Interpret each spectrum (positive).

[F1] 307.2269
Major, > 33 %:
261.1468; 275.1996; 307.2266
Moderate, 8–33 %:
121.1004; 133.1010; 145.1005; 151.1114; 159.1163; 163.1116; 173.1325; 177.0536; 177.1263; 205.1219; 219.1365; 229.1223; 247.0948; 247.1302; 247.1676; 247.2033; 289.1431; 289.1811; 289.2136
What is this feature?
Ion formula C19H31O3+; adduct and structure open. Retention 23 s.
Annotated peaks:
307.2266 C19H31O3+ precursor
275.1996 C18H27O2+ (loss of CH4O)
247.1676 C16H23O2+ (loss of C3H8O)
219.1365 C14H19O2+ (loss of C5H12O)
205.1219 C13H17O2+ (loss of C6H14O)
177.1263 C12H17O+ (loss of C7H14O2)
173.1325 C13H17+ (loss of C6H14O3)
163.1116 C11H15O+ (loss of C8H16O2)
159.1163 C12H15+ (loss of C7H16O3)
151.1114 C10H15O+ (loss of C9H16O2)
145.1005 C11H13+ (loss of C8H18O3)
133.1010 C10H13+ (loss of C9H18O3)
121.1004 C9H13+ (loss of C10H18O3)
Ranked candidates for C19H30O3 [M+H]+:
CCC=CCC1=C(CCCCCCCC(=O)OC)CCC1=O (in silico), p=0.11
CCCC=CC1=C(CCCCCCCC(=O)OC)C(=O)CC1, p=0.06
CCC=CC=COC=CC=CCCCCCCCC(=O)OC, p=0.03
other, p=0.80

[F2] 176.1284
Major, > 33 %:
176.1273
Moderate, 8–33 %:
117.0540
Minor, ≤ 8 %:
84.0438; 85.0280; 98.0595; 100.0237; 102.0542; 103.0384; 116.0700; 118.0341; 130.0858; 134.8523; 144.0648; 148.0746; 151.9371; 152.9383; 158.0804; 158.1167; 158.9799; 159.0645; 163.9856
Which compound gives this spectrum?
Ion formula C8H18NO3+; adduct and structure open. Retention 39 s.
Annotated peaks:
176.1273 C8H18NO3+ precursor
130.0858 C6H12NO2+ (loss of C2H6O)
117.0540 C5H9O3+ (loss of C3H9N)
116.0700 C5H10NO2+ (loss of C3H8O)
102.0542 C4H8NO2+ (loss of C4H10O)
84.0438 C4H6NO+ (loss of C4H12O2)

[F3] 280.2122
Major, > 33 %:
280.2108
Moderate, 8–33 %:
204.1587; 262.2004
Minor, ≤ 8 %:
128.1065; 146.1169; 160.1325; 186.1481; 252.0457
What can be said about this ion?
C13H30NO5+; most likely C13H29NO5 as [M+H]+. No structure assigned. Retention 40 s.
Annotated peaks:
280.2108 C13H30NO5+ precursor
262.2004 C13H28NO4+ (loss of H2O)
204.1587 C10H22NO3+ (loss of C3H8O2)
186.1481 C10H20NO2+ (loss of C3H10O3)
128.1065 C7H14NO+ (loss of C6H16O4)

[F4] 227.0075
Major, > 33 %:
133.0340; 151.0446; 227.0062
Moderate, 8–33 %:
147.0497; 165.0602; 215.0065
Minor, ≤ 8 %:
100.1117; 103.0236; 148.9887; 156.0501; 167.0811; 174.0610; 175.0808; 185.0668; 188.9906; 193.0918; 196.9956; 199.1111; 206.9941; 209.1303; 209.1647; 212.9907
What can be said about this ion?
Not annotated. Retention 41 s.

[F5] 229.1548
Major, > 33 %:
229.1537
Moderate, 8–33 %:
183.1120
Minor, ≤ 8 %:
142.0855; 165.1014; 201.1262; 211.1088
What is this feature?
C11H21N2O3+; most likely C11H20N2O3 as [M+H]+. No structure assigned. Class: Carboxylic acids and derivatives. Retention 49 s.
Annotated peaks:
229.1537 C11H21N2O3+ precursor
183.1120 C9H15N2O2+ (loss of C2H6O)
165.1014 C9H13N2O+ (loss of C2H8O2)
142.0855 C7H12NO2+ (loss of C4H9NO)

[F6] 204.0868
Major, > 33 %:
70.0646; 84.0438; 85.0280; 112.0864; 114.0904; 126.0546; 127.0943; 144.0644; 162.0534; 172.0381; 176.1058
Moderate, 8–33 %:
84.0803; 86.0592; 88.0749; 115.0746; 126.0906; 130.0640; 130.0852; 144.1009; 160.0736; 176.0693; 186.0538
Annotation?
Ion formula C8H14NO5+; adduct and structure open. Retention 50 s.
Annotated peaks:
144.0644 C6H10NO3+ (loss of C2H4O2)
130.0852 C6H12NO2+ (loss of C2H2O3)
126.0906 C7H12NO+ (loss of CH2O4)
126.0546 C6H8NO2+ (loss of C2H6O3)
115.0746 C6H11O2+ (loss of C2H3NO3)
114.0904 C6H12NO+ (loss of C2H2O4)
88.0749 C4H10NO+ (loss of C4H4O4)
86.0592 C4H8NO+ (loss of C4H6O4)
85.0280 C4H5O2+ (loss of C4H9NO3)
84.0803 C5H10N+ (loss of C3H4O5)
84.0438 C4H6NO+ (loss of C4H8O4)
70.0646 C4H8N+ (loss of C4H6O5)

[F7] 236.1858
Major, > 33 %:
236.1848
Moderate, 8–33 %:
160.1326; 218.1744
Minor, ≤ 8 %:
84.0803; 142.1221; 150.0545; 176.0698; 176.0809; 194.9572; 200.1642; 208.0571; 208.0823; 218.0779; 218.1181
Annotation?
C11H26NO4+; most likely C11H25NO4 as [M+H]+. No structure assigned. Class: Organooxygen compounds. Retention 53 s.
Annotated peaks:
236.1848 C11H26NO4+ precursor
218.1744 C11H24NO3+ (loss of H2O)
200.1642 C11H22NO2+ (loss of 2 H2O)
160.1326 C8H18NO2+ (loss of C3H8O2)
142.1221 C8H16NO+ (loss of C3H10O3)

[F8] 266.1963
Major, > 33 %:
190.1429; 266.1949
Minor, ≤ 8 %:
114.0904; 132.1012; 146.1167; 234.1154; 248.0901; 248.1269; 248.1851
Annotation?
C12H28NO5+; most likely C12H27NO5 as [M+H]+. No structure assigned. Retention 64 s.
Annotated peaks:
266.1949 C12H28NO5+ precursor
248.1851 C12H26NO4+ (loss of H2O)
190.1429 C9H20NO3+ (loss of C3H8O2)
146.1167 C7H16NO2+ (loss of C5H12O3)
132.1012 C6H14NO2+ (loss of C6H14O3)
114.0904 C6H12NO+ (loss of C6H16O4)
Ranked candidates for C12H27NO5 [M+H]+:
CC(O)COCCN(CCO)CCOCC(C)O (in silico), p=0.15
OCCCOCCN(CCO)CCOCCCO (in silico), p=0.05
other, p=0.80

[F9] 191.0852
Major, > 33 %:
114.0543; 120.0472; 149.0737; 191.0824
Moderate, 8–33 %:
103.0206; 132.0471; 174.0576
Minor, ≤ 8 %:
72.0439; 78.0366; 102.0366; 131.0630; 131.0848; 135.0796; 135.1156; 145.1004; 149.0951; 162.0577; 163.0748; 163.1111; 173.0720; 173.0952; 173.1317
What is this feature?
No annotation. Retention 67 s.

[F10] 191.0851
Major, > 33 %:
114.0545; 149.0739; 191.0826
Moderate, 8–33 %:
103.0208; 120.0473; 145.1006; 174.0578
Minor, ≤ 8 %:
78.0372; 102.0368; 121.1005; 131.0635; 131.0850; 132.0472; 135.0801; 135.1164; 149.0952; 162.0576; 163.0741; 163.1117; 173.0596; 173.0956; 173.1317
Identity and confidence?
C7H15N2O2S+; most likely C7H14N2O2S as [M+H]+. No structure assigned. Class: Carboxylic acids and derivatives. Retention 69 s.
Annotated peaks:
191.0826 C7H15N2O2S+ precursor
174.0578 C7H12NO2S+ (loss of NH3)
162.0576 C6H12NO2S+ (loss of CH3N)
149.0739 C5H13N2OS+ (loss of C2H2O)
132.0472 C5H10NOS+ (loss of C2H5NO)
131.0635 C5H11N2S+ (loss of C2H4O2)
120.0473 C4H10NOS+ (loss of C3H5NO)
114.0545 C5H8NO2+ (loss of C2H7NS)
103.0208 C4H7OS+ (loss of C3H8N2O)
102.0368 C4H8NS+ (loss of C3H7NO2)
78.0372 C2H8NS+ (loss of C5H7NO2)
Ranked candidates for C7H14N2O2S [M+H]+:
S-[2-(3-aminopropanoylamino)ethyl] ethanethioate, CC(=O)SCCNC(=O)CCN, p=0.38
CC(=O)NCCC(=O)SCCN (in silico), p=0.04
other, p=0.58

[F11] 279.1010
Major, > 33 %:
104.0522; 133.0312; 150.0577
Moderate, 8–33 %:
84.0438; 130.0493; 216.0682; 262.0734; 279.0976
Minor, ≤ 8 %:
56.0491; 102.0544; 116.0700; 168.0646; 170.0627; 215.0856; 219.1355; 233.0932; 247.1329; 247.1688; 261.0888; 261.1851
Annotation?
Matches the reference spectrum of gamma-Glutamylmethionine. Formula C10H18N2O5S, ion [M+H]+, structure CSCCC(NC(=O)CCC(N)C(=O)O)C(=O)O. A positional isomer or stereoisomer could give the same spectrum. Belongs to Carboxylic acids and derivatives. Retention 72 s.
Annotated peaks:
279.0976 C10H19N2O5S+ precursor
262.0734 C10H16NO5S+ (loss of NH3)
261.0888 C10H17N2O4S+ (loss of H2O)
216.0682 C9H14NO3S+ (loss of CH5NO2)
170.0627 C8H12NOS+ (loss of C2H7NO4)
168.0646 C8H10NO3+ (loss of C2H9NO2S)
150.0577 C5H12NO2S+ from *NC(CCSC)C(=O)O
133.0312 C5H9O2S+ from *C(CCSC)C(=O)O
130.0493 C5H8NO3+ from *C(=O)CCC(N)C(=O)O
104.0522 C4H10NS+ (loss of C6H9NO5)
102.0544 C4H8NO2+ from *CCC(N)C(=O)O
84.0438 C4H6NO+ (loss of C6H13NO4S)
56.0491 C3H6N+

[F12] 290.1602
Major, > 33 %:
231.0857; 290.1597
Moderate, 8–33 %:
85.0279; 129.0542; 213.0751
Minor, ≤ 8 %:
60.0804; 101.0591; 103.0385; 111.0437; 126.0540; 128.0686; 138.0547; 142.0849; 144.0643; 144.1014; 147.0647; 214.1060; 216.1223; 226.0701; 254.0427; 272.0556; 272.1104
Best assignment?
Ion formula C13H24NO6+; adduct and structure open. Retention 86 s.
Annotated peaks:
290.1597 C13H24NO6+ precursor
231.0857 C10H15O6+ (loss of C3H9N)
213.0751 C10H13O5+ (loss of C3H11NO)
147.0647 C6H11O4+ (loss of C7H13NO2)
144.1014 C7H14NO2+ (loss of C6H10O4)
138.0547 C7H8NO2+ (loss of C6H16O4)
129.0542 C6H9O3+ (loss of C7H15NO3)
126.0540 C6H8NO2+ (loss of C7H16O4)
111.0437 C6H7O2+ (loss of C7H17NO4)
103.0385 C4H7O3+ (loss of C9H17NO3)
101.0591 C5H9O2+ (loss of C8H15NO4)
85.0279 C4H5O2+
60.0804 C3H10N+

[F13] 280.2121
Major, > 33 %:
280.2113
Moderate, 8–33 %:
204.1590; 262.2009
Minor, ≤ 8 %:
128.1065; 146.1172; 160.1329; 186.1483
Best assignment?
C13H30NO5+; most likely C13H29NO5 as [M+H]+. No structure assigned. Retention 86 s.
Annotated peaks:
280.2113 C13H30NO5+ precursor
262.2009 C13H28NO4+ (loss of H2O)
204.1590 C10H22NO3+ (loss of C3H8O2)
186.1483 C10H20NO2+ (loss of C3H10O3)
128.1065 C7H14NO+ (loss of C6H16O4)

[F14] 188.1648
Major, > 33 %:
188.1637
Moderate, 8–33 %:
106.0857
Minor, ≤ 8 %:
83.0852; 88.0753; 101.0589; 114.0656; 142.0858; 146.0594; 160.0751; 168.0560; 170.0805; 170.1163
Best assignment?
C10H22NO2+; most likely C10H21NO2 as [M+H]+. No structure assigned. Retention 89 s.
Annotated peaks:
188.1637 C10H22NO2+ precursor
106.0857 C4H12NO2+ (loss of C6H10)
101.0589 C5H9O2+ (loss of C5H13N)
88.0753 C4H10NO+ (loss of C6H12O)
83.0852 C6H11+ (loss of C4H11NO2)
Ranked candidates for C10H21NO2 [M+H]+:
Cyclohexyldiethanolamine, OCCN(CCO)C1CCCCC1, p=0.29
other, p=0.71

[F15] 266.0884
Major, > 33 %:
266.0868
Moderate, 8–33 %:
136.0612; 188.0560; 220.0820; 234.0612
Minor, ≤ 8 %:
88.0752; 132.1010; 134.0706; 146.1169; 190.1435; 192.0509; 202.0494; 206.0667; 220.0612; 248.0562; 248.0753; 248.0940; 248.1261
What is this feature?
C10H12N5O4+; most likely C10H11N5O4 as [M+H]+. No structure assigned. Class: Carboxylic acids and derivatives. Retention 98 s.
Annotated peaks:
266.0868 C10H12N5O4+ precursor
234.0612 C9H8N5O3+ (loss of CH4O)
220.0820 C9H10N5O2+ (loss of CH2O2)
192.0509 C7H6N5O2+ (loss of C3H6O2)
188.0560 C8H6N5O+ (loss of C2H6O3)
136.0612 C5H6N5+ (loss of C5H6O4)
Ranked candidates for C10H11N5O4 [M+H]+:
COC(=O)CC(Nc1ncnc2nc[nH]c12)C(=O)O (in silico), p=0.10
2-(7H-purin-6-ylamino)pentanedioic acid, O=C(O)CCC(Nc1ncnc2nc[nH]c12)C(=O)O, p=0.04
other, p=0.86

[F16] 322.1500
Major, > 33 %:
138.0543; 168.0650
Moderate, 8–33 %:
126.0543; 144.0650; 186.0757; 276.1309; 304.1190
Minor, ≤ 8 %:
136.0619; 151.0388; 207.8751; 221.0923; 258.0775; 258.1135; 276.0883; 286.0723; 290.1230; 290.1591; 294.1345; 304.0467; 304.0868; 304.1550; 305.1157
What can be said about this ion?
C13H24NO8+; most likely C13H23NO8 as [M+H]+. No structure assigned. Class: Organooxygen compounds. Retention 113 s.
Annotated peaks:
290.1230 C12H20NO7+ (loss of CH4O)
186.0757 C8H12NO4+ (loss of C5H12O4)
168.0650 C8H10NO3+ (loss of C5H14O5)
144.0650 C6H10NO3+ (loss of C7H14O5)
138.0543 C7H8NO2+ (loss of C6H16O6)
126.0543 C6H8NO2+ (loss of C7H16O6)
Ranked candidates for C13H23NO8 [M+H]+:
COC(=O)C(C)OC1C(O)C(CO)OC(OC)C1NC(C)=O, p=0.30
CC(=O)NC1C(OCCCCC(=O)O)OC(CO)C(O)C1O, p=0.03
other, p=0.67

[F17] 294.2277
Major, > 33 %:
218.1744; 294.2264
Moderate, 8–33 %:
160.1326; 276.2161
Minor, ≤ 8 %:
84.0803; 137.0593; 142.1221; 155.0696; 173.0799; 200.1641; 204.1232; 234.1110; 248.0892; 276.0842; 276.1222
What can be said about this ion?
C14H32NO5+; most likely C14H31NO5 as [M+H]+. No structure assigned. Retention 120 s.
Annotated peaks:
294.2264 C14H32NO5+ precursor
276.2161 C14H30NO4+ (loss of H2O)
218.1744 C11H24NO3+ (loss of C3H8O2)
200.1641 C11H22NO2+ (loss of C3H10O3)
160.1326 C8H18NO2+ (loss of C6H14O3)
142.1221 C8H16NO+ (loss of C6H16O4)

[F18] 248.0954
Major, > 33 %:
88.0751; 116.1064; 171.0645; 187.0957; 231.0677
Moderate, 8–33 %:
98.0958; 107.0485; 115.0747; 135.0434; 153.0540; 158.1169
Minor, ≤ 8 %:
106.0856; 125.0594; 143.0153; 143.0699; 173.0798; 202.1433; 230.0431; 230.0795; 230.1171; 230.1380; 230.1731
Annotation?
Tentative composition C10H18NO4S+. Retention 121 s.
Annotated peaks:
231.0677 C10H15O4S+ (loss of NH3)
187.0957 C9H15O4+ (loss of CH3NS)
173.0798 C8H13O4+ (loss of C2H5NS)
171.0645 C8H11O4+ (loss of C2H7NS)
158.1169 C8H16NO2+ (loss of C2H2O2S)
153.0540 C8H9O3+ (loss of C2H9NOS)
143.0153 C6H7O2S+ (loss of C4H11NO2)
135.0434 C8H7O2+ (loss of C2H11NO2S)
125.0594 C7H9O2+ (loss of C3H9NO2S)
115.0747 C6H11O2+ (loss of C4H7NO2S)
107.0485 C7H7O+ (loss of C3H11NO3S)

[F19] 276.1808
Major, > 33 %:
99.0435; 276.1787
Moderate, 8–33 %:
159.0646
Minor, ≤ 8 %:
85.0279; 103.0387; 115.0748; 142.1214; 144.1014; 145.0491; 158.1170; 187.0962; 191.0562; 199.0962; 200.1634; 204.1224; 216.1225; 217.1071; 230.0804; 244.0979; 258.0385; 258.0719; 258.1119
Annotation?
Ion formula C13H26NO5+; adduct and structure open. Retention 127 s.
Annotated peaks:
276.1787 C13H26NO5+ precursor
216.1225 C10H18NO4+ (loss of C3H8O)
204.1224 C9H18NO4+ (loss of C4H8O)
199.0962 C10H15O4+ (loss of C3H11NO)
187.0962 C9H15O4+ (loss of C4H11NO)
159.0646 C7H11O4+ (loss of C6H15NO)
158.1170 C8H16NO2+ (loss of C5H10O3)
145.0491 C6H9O4+ (loss of C7H17NO)
144.1014 C7H14NO2+ (loss of C6H12O3)
115.0748 C6H11O2+ (loss of C7H15NO3)
99.0435 C5H7O2+ (loss of C8H19NO3)
85.0279 C4H5O2+ (loss of C9H21NO3)

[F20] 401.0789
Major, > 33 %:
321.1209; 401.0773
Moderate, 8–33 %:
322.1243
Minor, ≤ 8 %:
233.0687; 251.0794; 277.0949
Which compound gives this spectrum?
Not annotated. Retention 135 s.

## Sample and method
Source given for the study: environmental samples
Mass spectrometer: LTQ Orbitrap Elite
Setting: river water (Tijuana River)
Material: seawater or river water
Method: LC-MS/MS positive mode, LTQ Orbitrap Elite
Latitude and longitude as deposited: 32.55 N, 117.08 W
Extract: PPL solid-phase extraction
Site: Tijuana River
Title: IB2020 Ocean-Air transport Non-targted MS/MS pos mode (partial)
